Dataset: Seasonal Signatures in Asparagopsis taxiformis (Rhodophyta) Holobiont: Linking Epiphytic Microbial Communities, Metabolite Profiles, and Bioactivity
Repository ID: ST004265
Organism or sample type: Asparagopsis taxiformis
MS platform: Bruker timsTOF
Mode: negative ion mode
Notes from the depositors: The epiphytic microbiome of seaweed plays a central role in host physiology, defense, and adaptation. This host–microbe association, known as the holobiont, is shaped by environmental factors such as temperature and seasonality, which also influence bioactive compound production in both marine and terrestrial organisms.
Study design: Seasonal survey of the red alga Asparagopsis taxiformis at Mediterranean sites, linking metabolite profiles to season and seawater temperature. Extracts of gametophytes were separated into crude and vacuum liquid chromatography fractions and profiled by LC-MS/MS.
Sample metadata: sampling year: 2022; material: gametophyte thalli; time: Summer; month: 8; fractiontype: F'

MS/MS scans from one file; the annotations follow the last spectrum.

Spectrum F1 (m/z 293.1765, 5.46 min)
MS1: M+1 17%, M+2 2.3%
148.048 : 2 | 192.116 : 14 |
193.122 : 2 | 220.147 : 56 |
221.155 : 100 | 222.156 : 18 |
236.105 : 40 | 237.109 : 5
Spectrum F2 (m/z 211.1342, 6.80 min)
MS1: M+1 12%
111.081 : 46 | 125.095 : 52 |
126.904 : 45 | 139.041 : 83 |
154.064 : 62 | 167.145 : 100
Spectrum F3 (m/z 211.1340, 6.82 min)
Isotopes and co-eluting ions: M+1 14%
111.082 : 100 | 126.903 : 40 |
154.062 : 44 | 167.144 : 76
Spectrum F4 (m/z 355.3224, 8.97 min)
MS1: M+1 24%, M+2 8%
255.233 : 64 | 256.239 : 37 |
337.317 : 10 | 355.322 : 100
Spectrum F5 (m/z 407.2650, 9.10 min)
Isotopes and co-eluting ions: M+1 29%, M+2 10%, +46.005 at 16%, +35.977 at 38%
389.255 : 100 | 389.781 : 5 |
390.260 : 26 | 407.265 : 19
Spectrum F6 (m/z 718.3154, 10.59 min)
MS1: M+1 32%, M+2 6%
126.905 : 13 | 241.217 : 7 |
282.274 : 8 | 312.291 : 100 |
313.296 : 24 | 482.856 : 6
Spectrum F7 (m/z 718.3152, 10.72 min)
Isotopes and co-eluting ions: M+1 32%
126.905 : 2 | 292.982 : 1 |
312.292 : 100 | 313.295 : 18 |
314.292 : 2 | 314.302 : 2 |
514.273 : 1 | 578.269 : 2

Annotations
F1 (293.1765): Composition C17H25O4-; not identified further.
Peaks: 236.105 C13H16O4-•; 221.155 C14H21O2- (loss of C3H4O2); 220.147 C14H20O2-•; 192.116 C12H16O2-•
F2 (211.1342): Ion C12H19O3-, likely [M-H]- of C12H20O3; structure open.
Possible structures for C12H20O3 [M-H]- (probability): 2-tert-butyl-5,5-dimethyl-4-oxohex-2-enoic acid, CC(C)(C)C(=O)C=C(C(=O)O)C(C)(C)C: 6%; 3,3-bis(2-methylpropyl)oxolane-2,5-dione, CC(C)CC1(CC(C)C)CC(=O)OC1=O: 6%; 3,5-ditert-butyl-5-hydroxyfuran-2-one, CC(C)(C)C1=CC(O)(C(C)(C)C)OC1=O: 6%; 3,4-ditert-butyloxolane-2,5-dione, CC(C)(C)C1C(=O)OC(=O)C1C(C)(C)C: 3%; none of these: 79%
Peaks: 167.145 C11H19O- (loss of CO2); 154.064 C8H10O3-•; 139.041 C7H7O3- (loss of C5H12); 111.081 C7H11O-
F3 (211.1340): Ion C12H19O3-, likely [M-H]- of C12H20O3; structure open.
Possible structures for C12H20O3 [M-H]- (probability): 2-tert-butyl-5,5-dimethyl-4-oxohex-2-enoic acid, CC(C)(C)C(=O)C=C(C(=O)O)C(C)(C)C: 6%; 3,3-bis(2-methylpropyl)oxolane-2,5-dione, CC(C)CC1(CC(C)C)CC(=O)OC1=O: 6%; 3,5-ditert-butyl-5-hydroxyfuran-2-one, CC(C)(C)C1=CC(O)(C(C)(C)C)OC1=O: 6%; 3,4-ditert-butyloxolane-2,5-dione, CC(C)(C)C1C(=O)OC(=O)C1C(C)(C)C: 3%; none of these: 79%
Peaks: 167.144 C11H19O- (loss of CO2); 111.082 C7H11O-
F4 (355.3224): Composition C22H43O3-; not identified further. Likely class: Fatty Acyls.
Peaks: 355.322 precursor; 255.233 C16H31O2-
F5 (407.2650): Composition C20H39O8-; not identified further.
Peaks: 407.265 precursor; 389.255 C20H37O7- (loss of H2O)
F6 (718.3154): Formula only (level 4): C37H43F2N7O6, [M-H]-.
Peaks: 241.217 C15H29O2-
F7 (718.3152): C38H43F3N7O2S- fits the precursor and fragments; [M-H]- of C38H44F3N7O2S. Structure not assigned.
